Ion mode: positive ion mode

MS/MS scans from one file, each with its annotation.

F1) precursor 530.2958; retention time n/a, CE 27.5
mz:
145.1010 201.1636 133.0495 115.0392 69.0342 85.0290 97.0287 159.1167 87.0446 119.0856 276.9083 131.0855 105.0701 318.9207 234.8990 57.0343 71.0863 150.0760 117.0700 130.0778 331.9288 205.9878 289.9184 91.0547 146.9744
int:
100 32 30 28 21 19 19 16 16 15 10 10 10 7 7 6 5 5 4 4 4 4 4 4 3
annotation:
[C11H13+] [C15H21+] [C5H9O4+] [C5H7O3+] [C4H5O+] [C4H5O2+] [C5H5O2+] [C12H15+] [C4H7O2+] [C9H11+] - [C10H11+] [C8H9+] - - [C3H5O+] [C5H11+] [C5H12NO4+] [C9H9+] - - - - - -
-> Likely formula C26H40O10 ([M+NH4]+, ion C26H44NO10+).

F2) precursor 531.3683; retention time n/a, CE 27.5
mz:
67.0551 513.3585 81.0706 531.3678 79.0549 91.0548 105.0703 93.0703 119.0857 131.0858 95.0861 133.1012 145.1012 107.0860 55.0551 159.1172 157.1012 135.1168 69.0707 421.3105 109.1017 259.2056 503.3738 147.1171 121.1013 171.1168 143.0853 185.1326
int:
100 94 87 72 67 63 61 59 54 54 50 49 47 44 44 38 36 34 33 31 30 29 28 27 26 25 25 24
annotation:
[C5H7+] [C32H49O5+ loss of H2O] [C6H9+] [C32H51O6+ (precursor)] [C6H7+] [C7H7+] [C8H9+] [C7H9+] [C9H11+] [C10H11+] [C7H11+] [C10H13+] [C11H13+] [C8H11+] [C4H7+] [C12H15+] [C12H13+] [C10H15+] [C5H9+] [C29H41O2+ loss of C3H10O4] [C8H13+] [C18H27O+] [C31H51O5+ loss of CO] [C11H15+] [C9H13+] [C13H15+] [C11H11+] [C14H17+]
-> Ion formula C32H51O6+; adduct and structure open.

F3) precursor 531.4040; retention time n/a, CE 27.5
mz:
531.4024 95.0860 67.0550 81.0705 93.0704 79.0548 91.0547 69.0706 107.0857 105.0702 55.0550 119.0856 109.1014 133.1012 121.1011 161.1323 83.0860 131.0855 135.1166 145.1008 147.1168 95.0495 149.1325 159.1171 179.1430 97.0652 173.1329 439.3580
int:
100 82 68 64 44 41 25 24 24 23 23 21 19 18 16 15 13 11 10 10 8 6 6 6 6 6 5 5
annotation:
[C33H55O5+ (precursor)] [C7H11+] [C5H7+] [C6H9+] [C7H9+] [C6H7+] [C7H7+] [C5H9+] [C8H11+] [C8H9+] [C4H7+] [C9H11+] [C8H13+] [C10H13+] [C9H13+] [C12H17+] [C6H11+] [C10H11+] [C10H15+] [C11H13+] [C11H15+] [C6H7O+] [C11H17+] [C12H15+] [C12H19O+] [C6H9O+] [C13H17+] [C30H47O2+ loss of C3H8O3]
-> Ion formula C33H55O5+; adduct and structure open.

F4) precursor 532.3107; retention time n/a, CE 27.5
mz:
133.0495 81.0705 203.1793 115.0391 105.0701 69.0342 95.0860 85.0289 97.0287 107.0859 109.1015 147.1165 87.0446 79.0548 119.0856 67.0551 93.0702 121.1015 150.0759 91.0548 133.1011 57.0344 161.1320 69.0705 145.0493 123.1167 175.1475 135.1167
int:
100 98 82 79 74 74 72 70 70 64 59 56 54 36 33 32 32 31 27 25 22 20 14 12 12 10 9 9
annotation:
[C5H9O4+] [C6H9+] [C15H23+] [C5H7O3+] [C8H9+] [C4H5O+] [C7H11+] [C4H5O2+] [C5H5O2+] [C8H11+] [C8H13+] [C11H15+] [C4H7O2+] [C6H7+] [C9H11+] [C5H7+] [C7H9+] [C9H13+] [C5H12NO4+] [C7H7+] [C10H13+] [C3H5O+] [C12H17+] [C5H9+] [C6H9O4+] [C9H15+] [C13H19+] [C10H15+]
-> Ion formula C26H46NO10+; adduct and structure open. Likely class: Prenol lipids.

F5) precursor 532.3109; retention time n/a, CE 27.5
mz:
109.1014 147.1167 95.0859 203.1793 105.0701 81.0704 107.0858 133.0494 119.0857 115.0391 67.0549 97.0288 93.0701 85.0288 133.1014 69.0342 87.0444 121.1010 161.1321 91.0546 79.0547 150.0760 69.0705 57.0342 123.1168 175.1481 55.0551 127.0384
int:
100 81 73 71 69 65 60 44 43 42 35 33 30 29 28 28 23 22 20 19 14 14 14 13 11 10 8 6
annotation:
[C8H13+] [C11H15+] [C7H11+] [C15H23+] [C8H9+] [C6H9+] [C8H11+] [C5H9O4+] [C9H11+] [C5H7O3+] [C5H7+] [C5H5O2+] [C7H9+] [C4H5O2+] [C10H13+] [C4H5O+] [C4H7O2+] [C9H13+] [C12H17+] [C7H7+] [C6H7+] [C5H12NO4+] [C5H9+] [C3H5O+] [C9H15+] [C13H19+] [C4H7+] [C6H7O3+]
-> Likely formula C26H42O10 ([M+NH4]+, ion C26H46NO10+). Likely class: Prenol lipids.

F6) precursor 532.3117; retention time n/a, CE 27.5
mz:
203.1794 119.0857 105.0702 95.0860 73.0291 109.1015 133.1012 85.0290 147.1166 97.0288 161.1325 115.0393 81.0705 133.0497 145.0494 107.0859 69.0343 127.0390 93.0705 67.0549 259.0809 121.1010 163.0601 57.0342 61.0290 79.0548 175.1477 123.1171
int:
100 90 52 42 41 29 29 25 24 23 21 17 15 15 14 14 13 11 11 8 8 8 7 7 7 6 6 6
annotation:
[C15H23+] [C9H11+] [C8H9+] - [C3H5O2+] [C8H13+] [C10H13+] [C4H5O2+] [C11H15+] [C5H5O2+] [C12H17+] [C5H7O3+] - [C5H9O4+] [C6H9O4+] [C8H11+] [C4H5O+] [C6H7O3+] [C7H9+] - [C11H15O7+] - [C6H11O5+] [C3H5O+] [C2H5O2+] [C6H7+] [C13H19+] [C9H15+]
-> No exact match. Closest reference: [(1S,5R)-6,6-Dimethylbicyclo[3.1.1]hept-2-en-2-yl]methyl 6-O-alpha-L-arabinopyranosyl-beta-D-glucopyranoside, CC1(C)C2CC=C(COC3OC(COC4OCC(O)C(O)C4O)C(O)C(O)C3O)C1C2 ([M+NH4]+ 464.2490), shifted by +68.0626 (+C5H8). Likely C26H42O10, observed as [M+NH4]+. The scaffold is a hypothesis.

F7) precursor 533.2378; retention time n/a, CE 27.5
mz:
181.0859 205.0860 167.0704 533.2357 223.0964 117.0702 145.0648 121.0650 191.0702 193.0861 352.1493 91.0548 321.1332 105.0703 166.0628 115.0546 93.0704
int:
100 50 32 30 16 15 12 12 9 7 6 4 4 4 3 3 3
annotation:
[C10H13O3+] [C12H13O3+] [C9H11O3+] [C28H37O10+ (precursor)] [C12H15O4+] [C9H9+] [C10H9O+] [C8H9O+] [C11H11O3+] [C11H13O3+] - [C7H7+] [C17H21O6+] - - - -
-> Ion formula C28H37O10+; adduct and structure open.

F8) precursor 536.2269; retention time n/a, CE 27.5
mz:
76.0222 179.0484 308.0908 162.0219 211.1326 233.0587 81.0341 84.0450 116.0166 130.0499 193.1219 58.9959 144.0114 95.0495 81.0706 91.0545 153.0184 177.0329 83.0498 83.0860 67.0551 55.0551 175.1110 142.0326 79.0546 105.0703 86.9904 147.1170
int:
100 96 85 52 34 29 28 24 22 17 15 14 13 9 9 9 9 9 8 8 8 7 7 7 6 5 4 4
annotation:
[C2H6NS+] - [C10H18N3O6S+] [C5H8NO3S+] [C12H19O3+] [C8H13N2O4S+] [C5H5O+] [C4H6NO+] [C4H6NOS+] [C5H8NO3+] [C12H17O2+] [C2H3S+] [C5H6NO2S+] [C6H7O+] [C6H9+] [C7H7+] [C7H5O4+] - [C5H7O+] [C6H11+] [C5H7+] [C4H7+] [C12H15O+] [C6H8NOS+] [C6H7+] [C8H9+] [C3H3OS+] [C11H15+]
-> Likely formula C22H37N3O10S ([M+H]+, ion C22H38N3O10S+). Likely class: Carboxylic acids and derivatives.

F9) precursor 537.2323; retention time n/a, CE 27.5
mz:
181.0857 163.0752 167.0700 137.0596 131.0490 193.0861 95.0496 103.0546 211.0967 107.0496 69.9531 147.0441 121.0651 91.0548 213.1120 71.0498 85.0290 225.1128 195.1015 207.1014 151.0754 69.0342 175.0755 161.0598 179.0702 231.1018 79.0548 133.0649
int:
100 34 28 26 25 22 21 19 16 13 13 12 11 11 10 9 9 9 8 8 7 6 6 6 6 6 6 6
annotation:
[C10H13O3+] [C10H11O2+] [C9H11O3+] [C8H9O2+] [C9H7O+] [C11H13O3+] [C6H7O+] [C8H7+] [C11H15O4+] [C7H7O+] - [C9H7O2+] [C8H9O+] [C7H7+] [C11H17O4+] [C4H7O+] [C4H5O2+] [C12H17O4+] [C11H15O3+] [C12H15O3+] [C9H11O2+] [C4H5O+] [C11H11O2+] [C10H9O2+] [C10H11O3+] [C14H15O3+] [C6H7+] [C9H9O+]
-> Ion formula C27H37O11+; adduct and structure open.

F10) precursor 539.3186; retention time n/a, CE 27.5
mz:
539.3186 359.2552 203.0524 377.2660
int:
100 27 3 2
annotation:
[C27H48NaO9+ (precursor)] [C21H36NaO3+ loss of C6H12O6] [C6H12NaO6+] [C21H38NaO4+ loss of C6H10O5]
-> Ion formula C27H48NaO9+; adduct and structure open.

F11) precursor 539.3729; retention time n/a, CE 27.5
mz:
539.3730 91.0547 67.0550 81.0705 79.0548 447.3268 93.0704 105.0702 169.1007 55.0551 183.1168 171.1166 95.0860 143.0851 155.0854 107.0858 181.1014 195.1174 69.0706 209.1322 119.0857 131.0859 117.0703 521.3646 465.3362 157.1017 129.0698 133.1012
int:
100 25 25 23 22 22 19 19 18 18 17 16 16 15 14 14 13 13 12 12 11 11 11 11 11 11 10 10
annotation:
[C34H51O5+ (precursor)] [C7H7+] [C5H7+] [C6H9+] [C6H7+] [C31H43O2+ loss of C3H8O3] [C7H9+] [C8H9+] [C13H13+] [C4H7+] [C14H15+] [C13H15+] [C7H11+] [C11H11+] [C12H11+] [C8H11+] [C14H13+] [C15H15+] [C5H9+] [C16H17+] [C9H11+] [C10H11+] [C9H9+] - [C31H45O3+ loss of C3H6O2] [C12H13+] [C10H9+] [C10H13+]
-> Ion formula C34H51O5+; adduct and structure open.

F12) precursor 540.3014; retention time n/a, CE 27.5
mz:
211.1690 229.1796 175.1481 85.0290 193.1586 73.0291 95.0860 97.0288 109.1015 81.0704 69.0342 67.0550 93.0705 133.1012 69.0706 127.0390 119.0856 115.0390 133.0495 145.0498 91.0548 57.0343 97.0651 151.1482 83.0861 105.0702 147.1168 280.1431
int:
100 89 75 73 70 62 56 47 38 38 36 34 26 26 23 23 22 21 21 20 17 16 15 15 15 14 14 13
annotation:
[C13H23O2+] [C13H25O3+] [C13H19+] [C4H5O2+] [C13H21O+] [C3H5O2+] [C7H11+] [C5H5O2+] [C8H13+] [C6H9+] [C4H5O+] [C5H7+] [C7H9+] [C10H13+] [C5H9+] [C6H7O3+] [C9H11+] [C5H7O3+] [C5H9O4+] [C6H9O4+] [C7H7+] [C3H5O+] [C6H9O+] [C11H19+] [C6H11+] [C8H9+] [C11H15+] -
-> Likely formula C24H42O12 ([M+NH4]+, ion C24H46NO12+).
Ranked candidates for C24H42O12 [M+NH4]+: CC1CCC2(O1)C(C)(C)CC(OC1OC(COC3OCC(O)(CO)C3O)C(O)C(O)C1O)CC2(C)O, p=0.10; none of these, p=0.90

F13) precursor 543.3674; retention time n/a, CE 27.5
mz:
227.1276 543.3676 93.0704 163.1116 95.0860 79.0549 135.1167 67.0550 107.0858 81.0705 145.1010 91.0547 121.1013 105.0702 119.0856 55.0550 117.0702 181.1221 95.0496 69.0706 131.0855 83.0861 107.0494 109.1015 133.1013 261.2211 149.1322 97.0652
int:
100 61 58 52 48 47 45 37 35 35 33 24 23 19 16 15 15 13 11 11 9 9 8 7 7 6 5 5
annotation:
[C12H19O4+] [C33H51O6+ (precursor)] [C7H9+] [C11H15O+] [C7H11+] [C6H7+] [C10H15+] [C5H7+] [C8H11+] [C6H9+] [C11H13+] [C7H7+] [C9H13+] [C8H9+] [C9H11+] [C4H7+] [C9H9+] [C11H17O2+] [C6H7O+] [C5H9+] [C10H11+] [C6H11+] [C7H7O+] [C8H13+] [C10H13+] [C18H29O+] [C11H17+] [C6H9O+]
-> Ion formula C33H51O6+; adduct and structure open.

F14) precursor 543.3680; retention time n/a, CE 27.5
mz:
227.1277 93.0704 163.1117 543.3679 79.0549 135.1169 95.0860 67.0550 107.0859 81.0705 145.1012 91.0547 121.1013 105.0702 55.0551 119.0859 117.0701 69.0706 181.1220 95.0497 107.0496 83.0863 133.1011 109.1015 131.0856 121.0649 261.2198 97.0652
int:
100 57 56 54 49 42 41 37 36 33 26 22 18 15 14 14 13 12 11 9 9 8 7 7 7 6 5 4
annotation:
[C12H19O4+] [C7H9+] [C11H15O+] [C33H51O6+ (precursor)] [C6H7+] [C10H15+] [C7H11+] [C5H7+] [C8H11+] [C6H9+] [C11H13+] [C7H7+] [C9H13+] [C8H9+] [C4H7+] [C9H11+] [C9H9+] [C5H9+] [C11H17O2+] [C6H7O+] [C7H7O+] [C6H11+] [C10H13+] [C8H13+] [C10H11+] [C8H9O+] - [C6H9O+]
-> Ion formula C33H51O6+; adduct and structure open.

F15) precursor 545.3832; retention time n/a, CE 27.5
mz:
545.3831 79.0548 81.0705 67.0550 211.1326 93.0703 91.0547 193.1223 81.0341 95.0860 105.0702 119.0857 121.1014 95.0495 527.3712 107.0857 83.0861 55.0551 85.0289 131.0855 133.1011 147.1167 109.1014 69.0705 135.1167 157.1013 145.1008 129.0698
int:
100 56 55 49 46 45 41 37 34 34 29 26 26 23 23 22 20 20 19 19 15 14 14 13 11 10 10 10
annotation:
[C33H53O6+ (precursor)] [C6H7+] [C6H9+] [C5H7+] [C12H19O3+] [C7H9+] [C7H7+] [C12H17O2+] [C5H5O+] [C7H11+] [C8H9+] [C9H11+] [C9H13+] [C6H7O+] - [C8H11+] [C6H11+] [C4H7+] [C4H5O2+] [C10H11+] [C10H13+] [C11H15+] [C8H13+] [C5H9+] [C10H15+] [C12H13+] [C11H13+] [C10H9+]
-> Ion formula C33H53O6+; adduct and structure open.

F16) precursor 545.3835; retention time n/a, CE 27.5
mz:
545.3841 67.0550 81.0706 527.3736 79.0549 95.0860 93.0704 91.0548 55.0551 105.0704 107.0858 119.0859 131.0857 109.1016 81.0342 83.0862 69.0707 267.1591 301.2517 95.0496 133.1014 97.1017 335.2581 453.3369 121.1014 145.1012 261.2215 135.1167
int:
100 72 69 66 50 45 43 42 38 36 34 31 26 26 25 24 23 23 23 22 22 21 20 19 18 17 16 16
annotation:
[C33H53O6+ (precursor)] [C5H7+] [C6H9+] [C33H51O5+ loss of H2O] [C6H7+] [C7H11+] [C7H9+] [C7H7+] [C4H7+] [C8H9+] [C8H11+] [C9H11+] [C10H11+] [C8H13+] [C5H5O+] [C6H11+] [C5H9+] [C15H23O4+] [C21H33O+] [C6H7O+] [C10H13+] [C7H13+] [C21H35O3+] [C30H45O3+ loss of C3H8O3] [C9H13+] [C11H13+] [C18H29O+] [C10H15+]
-> Ion formula C33H53O6+; adduct and structure open.

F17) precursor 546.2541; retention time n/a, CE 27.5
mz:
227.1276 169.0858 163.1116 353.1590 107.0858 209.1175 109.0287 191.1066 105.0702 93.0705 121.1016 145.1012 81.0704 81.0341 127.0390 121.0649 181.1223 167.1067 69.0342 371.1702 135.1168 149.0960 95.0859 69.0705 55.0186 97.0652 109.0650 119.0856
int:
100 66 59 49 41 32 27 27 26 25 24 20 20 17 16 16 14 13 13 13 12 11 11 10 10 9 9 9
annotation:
[C12H19O4+] [C9H13O3+] [C11H15O+] [C18H25O7+ loss of C7H15NO5] [C8H11+] [C12H17O3+] [C6H5O2+] [C12H15O2+] [C8H9+] [C7H9+] [C9H13+] [C11H13+] [C6H9+] [C5H5O+] [C6H7O3+] [C8H9O+] [C11H17O2+] [C10H15O2+] [C4H5O+] [C18H27O8+ loss of C7H13NO4] [C10H15+] [C10H13O+] [C7H11+] [C5H9+] [C3H3O+] [C6H9O+] [C7H9O+] [C9H11+]
-> Likely formula C25H36O12 ([M+NH4]+, ion C25H40NO12+).

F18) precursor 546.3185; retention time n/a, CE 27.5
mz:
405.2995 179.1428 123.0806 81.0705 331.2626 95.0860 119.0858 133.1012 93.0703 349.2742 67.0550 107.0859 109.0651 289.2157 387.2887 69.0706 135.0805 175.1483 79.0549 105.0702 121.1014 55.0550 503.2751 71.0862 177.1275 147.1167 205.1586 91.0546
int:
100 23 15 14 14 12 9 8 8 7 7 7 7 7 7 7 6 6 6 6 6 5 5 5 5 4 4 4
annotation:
[C25H41O4+ loss of C2H8NO4P] [C12H19O+] [C8H11O+] [C6H9+] [C22H35O2+] [C7H11+] [C9H11+] [C10H13+] [C7H9+] [C22H37O3+ loss of C5H12NO5P] [C5H7+] [C8H11+] [C7H9O+] [C19H29O2+] [C25H39O3+ loss of C2H10NO5P] [C5H9+] [C9H11O+] [C13H19+] [C6H7+] [C8H9+] [C9H13+] [C4H7+] [C25H44O8P+ loss of C2H5N] [C5H11+] [C12H17O+] [C11H15+] [C14H21O+] -
-> Ion formula C27H49NO8P+; adduct and structure open. Likely class: Glycerophospholipids.

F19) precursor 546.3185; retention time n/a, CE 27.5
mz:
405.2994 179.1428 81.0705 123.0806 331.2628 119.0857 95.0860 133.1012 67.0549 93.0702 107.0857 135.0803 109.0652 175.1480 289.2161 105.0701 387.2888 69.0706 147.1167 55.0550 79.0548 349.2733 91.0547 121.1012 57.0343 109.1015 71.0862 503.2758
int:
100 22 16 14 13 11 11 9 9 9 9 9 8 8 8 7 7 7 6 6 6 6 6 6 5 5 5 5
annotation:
[C25H41O4+ loss of C2H8NO4P] [C12H19O+] [C6H9+] [C8H11O+] [C22H35O2+] [C9H11+] [C7H11+] [C10H13+] [C5H7+] [C7H9+] [C8H11+] [C9H11O+] [C7H9O+] [C13H19+] [C19H29O2+] [C8H9+] [C25H39O3+ loss of C2H10NO5P] [C5H9+] [C11H15+] [C4H7+] [C6H7+] [C22H37O3+ loss of C5H12NO5P] [C7H7+] [C9H13+] [C3H5O+] [C8H13+] [C5H11+] [C25H44O8P+ loss of C2H5N]
-> Ion formula C27H49NO8P+; adduct and structure open. Likely class: Glycerophospholipids.

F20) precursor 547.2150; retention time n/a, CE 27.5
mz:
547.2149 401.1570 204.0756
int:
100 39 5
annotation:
[C26H36NaO11+ (precursor)] [C20H26NaO7+ loss of C6H10O4] [C10H13NaO3+•]
-> Ion formula C26H36NaO11+; adduct and structure open.

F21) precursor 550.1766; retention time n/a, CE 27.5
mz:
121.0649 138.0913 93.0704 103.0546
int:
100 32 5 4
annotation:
[C8H9O+] - [C7H9+] -
-> Formula only (level 4): ion C22H32NO15+; adduct uncertain.

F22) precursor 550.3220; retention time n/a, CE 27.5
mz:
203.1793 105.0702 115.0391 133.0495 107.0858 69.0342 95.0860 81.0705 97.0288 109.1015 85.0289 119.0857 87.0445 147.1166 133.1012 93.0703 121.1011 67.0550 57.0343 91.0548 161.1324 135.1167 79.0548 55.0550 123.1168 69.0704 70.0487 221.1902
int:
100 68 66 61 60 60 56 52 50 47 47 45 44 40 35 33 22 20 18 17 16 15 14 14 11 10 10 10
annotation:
[C15H23+] [C8H9+] [C5H7O3+] [C5H9O4+] [C8H11+] [C4H5O+] [C7H11+] [C6H9+] [C5H5O2+] [C8H13+] [C4H5O2+] [C9H11+] [C4H7O2+] [C11H15+] [C10H13+] [C7H9+] [C9H13+] [C5H7+] [C3H5O+] [C7H7+] [C12H17+] [C10H15+] [C6H7+] [C4H7+] [C9H15+] [C5H9+] - [C15H25O+]
-> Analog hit: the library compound | CC(O)C=CC1C(C)CC(OC2OC(COC3OCC(O)(CO)C3O)C(O)C(O)C2O)CC1(C)C | [M+NH4]+ | delta +26.0157 | +C2H2. Likely C26H44O11, observed as [M+NH4]+. Suggests C2H2 more (two carbons and a double bond). Treat the relationship as a lead only.
